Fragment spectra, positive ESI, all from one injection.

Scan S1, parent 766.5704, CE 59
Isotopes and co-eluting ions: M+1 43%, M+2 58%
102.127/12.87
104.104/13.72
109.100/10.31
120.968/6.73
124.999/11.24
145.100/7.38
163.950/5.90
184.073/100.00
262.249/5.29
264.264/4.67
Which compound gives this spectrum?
The ion is C44H81NO7P+. Likely class: Glycerophospholipids. Confidence 0.99. tR 10.9 min.

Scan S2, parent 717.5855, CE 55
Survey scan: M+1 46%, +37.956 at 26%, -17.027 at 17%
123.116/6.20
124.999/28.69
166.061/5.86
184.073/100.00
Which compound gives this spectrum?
sphingomyelin; SM 35:1;O2; C40H81N2O6P; [M+H]+. tR 10.9 min.

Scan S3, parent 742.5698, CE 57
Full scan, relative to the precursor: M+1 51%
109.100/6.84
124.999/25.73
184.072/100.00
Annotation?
[M+H]+ of PC O-34:3, C42H80NO7P (rule-based lipid annotation). Sum composition; the individual chains are not resolved. tR 10.9 min.

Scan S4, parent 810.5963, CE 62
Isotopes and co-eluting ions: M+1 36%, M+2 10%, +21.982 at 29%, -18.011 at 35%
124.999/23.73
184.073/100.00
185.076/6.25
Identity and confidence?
Fragments are those of a phosphatidylcholine. Mass fits PC 38:4, C46H84NO8P, as [M+H]+. tR 11.0 min.

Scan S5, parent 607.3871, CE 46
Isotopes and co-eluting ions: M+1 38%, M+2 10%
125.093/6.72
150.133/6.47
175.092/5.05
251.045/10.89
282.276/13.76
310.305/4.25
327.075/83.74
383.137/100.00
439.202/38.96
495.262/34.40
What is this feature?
C38H56O4P+; most likely C38H55O4P as [M+H]+. No structure assigned. Confidence 0.93. tR 11.0 min.
Ranked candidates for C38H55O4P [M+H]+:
- CC(C)(C)c1ccc(OP(=O)(Oc2ccc(C(C)(C)C)cc2C(C)(C)C)Oc2ccc(C(C)(C)C)cc2C(C)(C)C)cc1 (in silico) (0.16)
- (2-tert-butylphenyl) bis(2,4-ditert-butylphenyl) phosphate, CC(C)(C)c1ccc(OP(=O)(Oc2ccccc2C(C)(C)C)Oc2ccc(C(C)(C)C)cc2C(C)(C)C)c(C(C)(C)C)c1 (0.05)
- something else (0.79)

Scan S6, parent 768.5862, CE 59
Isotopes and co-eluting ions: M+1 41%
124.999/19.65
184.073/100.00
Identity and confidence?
[M+H]+ of PC O-36:4, C44H82NO7P (rule-based lipid annotation). Sum composition; the individual chains are not resolved. tR 11.1 min.

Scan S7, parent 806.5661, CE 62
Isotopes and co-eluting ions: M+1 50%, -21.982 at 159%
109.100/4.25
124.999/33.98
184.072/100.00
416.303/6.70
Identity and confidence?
C46H81NO8P+; most likely C46H80NO8P as [M+H]+. No structure assigned. Confidence 0.92. tR 11.2 min.

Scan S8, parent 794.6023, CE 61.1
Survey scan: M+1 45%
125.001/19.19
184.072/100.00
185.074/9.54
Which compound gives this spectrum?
[M+H]+ of PC O-38:5, C46H84NO7P (rule-based lipid annotation). tR 11.2 min.

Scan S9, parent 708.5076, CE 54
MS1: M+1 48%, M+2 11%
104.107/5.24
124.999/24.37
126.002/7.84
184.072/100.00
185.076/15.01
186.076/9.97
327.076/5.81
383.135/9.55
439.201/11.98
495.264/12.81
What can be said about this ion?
No annotation. tR 11.2 min.

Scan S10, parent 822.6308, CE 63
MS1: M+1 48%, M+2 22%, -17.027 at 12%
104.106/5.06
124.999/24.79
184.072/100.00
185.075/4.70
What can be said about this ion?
Level 3: PC O-40:5 | C48H88NO7P | [M+H]+. tR 11.3 min.

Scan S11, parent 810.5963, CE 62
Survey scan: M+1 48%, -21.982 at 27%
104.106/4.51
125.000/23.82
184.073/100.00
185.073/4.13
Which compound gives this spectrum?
Level 3: PC 38:4 | C46H84NO8P | [M+H]+. Sum composition; the individual chains are not resolved. tR 11.4 min.

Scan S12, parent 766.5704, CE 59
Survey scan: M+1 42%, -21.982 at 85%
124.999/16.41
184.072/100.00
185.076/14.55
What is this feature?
ether phosphatidylcholine; PC O-36:5; C44H80NO7P; [M+H]+. tR 11.4 min.

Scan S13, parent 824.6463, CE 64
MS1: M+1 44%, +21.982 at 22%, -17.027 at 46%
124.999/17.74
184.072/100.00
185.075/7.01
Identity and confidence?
Level 3: PC O-40:4 | C48H90NO7P | [M+H]+. tR 11.5 min.

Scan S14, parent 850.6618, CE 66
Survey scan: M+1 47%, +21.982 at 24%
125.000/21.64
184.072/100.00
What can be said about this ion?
Lipid: PC O-42:5 (C50H92NO7P, [M+H]+). Sum composition; the individual chains are not resolved. tR 11.5 min.

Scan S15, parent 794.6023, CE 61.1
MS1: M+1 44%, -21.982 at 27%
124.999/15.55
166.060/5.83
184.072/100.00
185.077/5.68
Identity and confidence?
Level 3: PC O-38:5 | C46H84NO7P | [M+H]+. Only the total of carbons and double bonds is known. tR 11.6 min.

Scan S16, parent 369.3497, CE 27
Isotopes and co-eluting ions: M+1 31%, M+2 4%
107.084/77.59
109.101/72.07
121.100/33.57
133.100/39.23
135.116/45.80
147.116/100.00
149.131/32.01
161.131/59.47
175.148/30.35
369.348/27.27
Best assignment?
The ion is C27H45+. Confidence 1.00. tR 11.6 min.

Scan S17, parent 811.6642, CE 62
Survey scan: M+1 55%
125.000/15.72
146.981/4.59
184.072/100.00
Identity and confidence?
C47H92N2O6P+; most likely C47H91N2O6P as [M+H]+. No structure assigned. Confidence 0.95. tR 11.8 min.

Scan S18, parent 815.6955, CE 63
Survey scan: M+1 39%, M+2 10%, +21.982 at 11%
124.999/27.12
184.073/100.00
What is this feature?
Fragments are those of a sphingomyelin. Mass fits SM 42:1;O2, C47H95N2O6P, as [M+H]+. Sum composition; the individual chains are not resolved. tR 11.9 min.

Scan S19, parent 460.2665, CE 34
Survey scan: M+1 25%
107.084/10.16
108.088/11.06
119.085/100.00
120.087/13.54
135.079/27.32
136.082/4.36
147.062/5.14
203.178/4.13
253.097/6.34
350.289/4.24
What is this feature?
The ion is C26H38NO6+. Confidence 0.95. tR 11.9 min.

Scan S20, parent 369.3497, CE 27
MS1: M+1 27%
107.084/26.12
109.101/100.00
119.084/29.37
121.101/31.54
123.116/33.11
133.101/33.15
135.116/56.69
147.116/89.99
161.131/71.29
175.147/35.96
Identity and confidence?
The ion is C27H45+. Confidence 1.00. tR 12.0 min.

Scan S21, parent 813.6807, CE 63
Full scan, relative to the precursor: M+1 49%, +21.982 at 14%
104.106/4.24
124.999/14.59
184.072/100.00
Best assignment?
[M+H]+ of SM 42:2;O2, C47H93N2O6P. Confidence 0.96. tR 12.2 min.

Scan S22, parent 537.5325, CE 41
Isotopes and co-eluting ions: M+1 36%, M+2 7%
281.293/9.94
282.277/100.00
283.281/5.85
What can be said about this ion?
The ion is C34H69N2O2+. Confidence 1.00. tR 12.5 min.

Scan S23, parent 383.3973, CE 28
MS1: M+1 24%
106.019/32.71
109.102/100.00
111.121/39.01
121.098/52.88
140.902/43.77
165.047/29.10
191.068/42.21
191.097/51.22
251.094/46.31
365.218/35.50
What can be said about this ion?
Unassigned. tR 12.9 min.

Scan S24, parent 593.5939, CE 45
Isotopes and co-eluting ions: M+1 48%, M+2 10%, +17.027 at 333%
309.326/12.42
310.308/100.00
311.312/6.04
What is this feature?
C38H77N2O2+; most likely C38H76N2O2 as [M+H]+. No structure assigned. Confidence 0.95. tR 13.1 min.
Ranked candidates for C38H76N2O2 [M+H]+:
- CCCCCCCCCCCCCCCCCC(=O)NCCNC(=O)CCCCCCCCCCCCCCCCC (0.37)
- N-(2-aminoethyl)-N-octadecanoyloctadecanamide, CCCCCCCCCCCCCCCCCC(=O)N(CCN)C(=O)CCCCCCCCCCCCCCCCC (0.04)
- something else (0.59)

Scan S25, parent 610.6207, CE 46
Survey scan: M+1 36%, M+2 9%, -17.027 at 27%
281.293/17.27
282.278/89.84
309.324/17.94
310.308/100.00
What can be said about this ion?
The ion is C38H80N3O2+. Another ion of the same compound would help confirm this. Confidence 0.98. tR 13.2 min.

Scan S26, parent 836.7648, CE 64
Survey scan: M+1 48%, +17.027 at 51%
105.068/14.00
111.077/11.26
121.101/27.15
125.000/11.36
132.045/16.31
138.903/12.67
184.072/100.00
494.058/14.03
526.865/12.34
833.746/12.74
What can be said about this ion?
No confident match or formula. tR 14.0 min.

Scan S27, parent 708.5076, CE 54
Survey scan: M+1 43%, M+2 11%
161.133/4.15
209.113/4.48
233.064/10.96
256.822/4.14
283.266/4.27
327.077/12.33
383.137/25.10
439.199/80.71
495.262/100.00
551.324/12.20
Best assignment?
No annotation. tR 14.1 min.

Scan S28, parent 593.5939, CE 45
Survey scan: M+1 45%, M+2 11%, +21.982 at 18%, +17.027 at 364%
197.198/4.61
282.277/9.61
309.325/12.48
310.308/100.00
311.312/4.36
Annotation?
C38H77N2O2+; most likely C38H76N2O2 as [M+H]+. No structure assigned. Confidence 0.95. tR 14.5 min.
Ranked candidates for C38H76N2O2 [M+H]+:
- CCCCCCCCCCCCCCCCCC(=O)NCCNC(=O)CCCCCCCCCCCCCCCCC (0.37)
- N-(2-aminoethyl)-N-octadecanoyloctadecanamide, CCCCCCCCCCCCCCCCCC(=O)N(CCN)C(=O)CCCCCCCCCCCCCCCCC (0.04)
- something else (0.59)

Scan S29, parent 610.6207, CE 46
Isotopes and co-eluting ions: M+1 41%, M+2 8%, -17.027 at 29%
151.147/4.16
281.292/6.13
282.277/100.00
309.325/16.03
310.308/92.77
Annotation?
The ion is C38H80N3O2+. Another ion of the same compound would help confirm this. Confidence 0.95. tR 14.8 min.

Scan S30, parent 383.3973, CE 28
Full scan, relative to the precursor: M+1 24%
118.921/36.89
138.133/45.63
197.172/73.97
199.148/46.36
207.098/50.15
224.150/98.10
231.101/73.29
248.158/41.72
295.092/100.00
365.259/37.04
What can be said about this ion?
Not annotated. tR 15.7 min.

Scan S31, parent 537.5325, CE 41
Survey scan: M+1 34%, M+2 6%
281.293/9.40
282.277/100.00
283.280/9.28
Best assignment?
The ion is C34H69N2O2+. Likely class: Fatty Acyls. Confidence 1.00. tR 15.9 min.

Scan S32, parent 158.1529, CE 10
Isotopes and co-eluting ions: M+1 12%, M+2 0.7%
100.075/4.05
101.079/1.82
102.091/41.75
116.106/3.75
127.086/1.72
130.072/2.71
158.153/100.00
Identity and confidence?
C9H20NO+; most likely C9H19NO as [M+H]+. No structure assigned. Confidence 0.96. tR 16.5 min.

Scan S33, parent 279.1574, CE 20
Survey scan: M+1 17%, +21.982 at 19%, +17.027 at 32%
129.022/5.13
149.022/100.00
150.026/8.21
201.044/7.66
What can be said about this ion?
C16H23O4+; most likely C16H22O4 as [M+H]+. No structure assigned. Confidence 0.90. tR 16.7 min.

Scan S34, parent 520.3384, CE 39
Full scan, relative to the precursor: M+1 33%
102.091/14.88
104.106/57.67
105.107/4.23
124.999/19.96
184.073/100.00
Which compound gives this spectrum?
lysophosphatidylcholine; LPC 18:2; C26H50NO7P; [M+H]+. Double-bond position and branching are not determined. tR 16.9 min.

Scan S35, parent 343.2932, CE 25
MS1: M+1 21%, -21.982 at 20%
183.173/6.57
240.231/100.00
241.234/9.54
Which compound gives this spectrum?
The ion is C19H39N2O3+. Confidence 1.00. tR 16.9 min.

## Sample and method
Organism: Homo sapiens
MS platform: Agilent 6550 QTOF
Method: RPLC positive mode
Clinical group: unexplained infertility
Material: follicular fluid
This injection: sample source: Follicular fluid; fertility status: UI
Data set: Dysregulated Follicular Fluid Metabolism in Women with Unexplained Infertility
Accession: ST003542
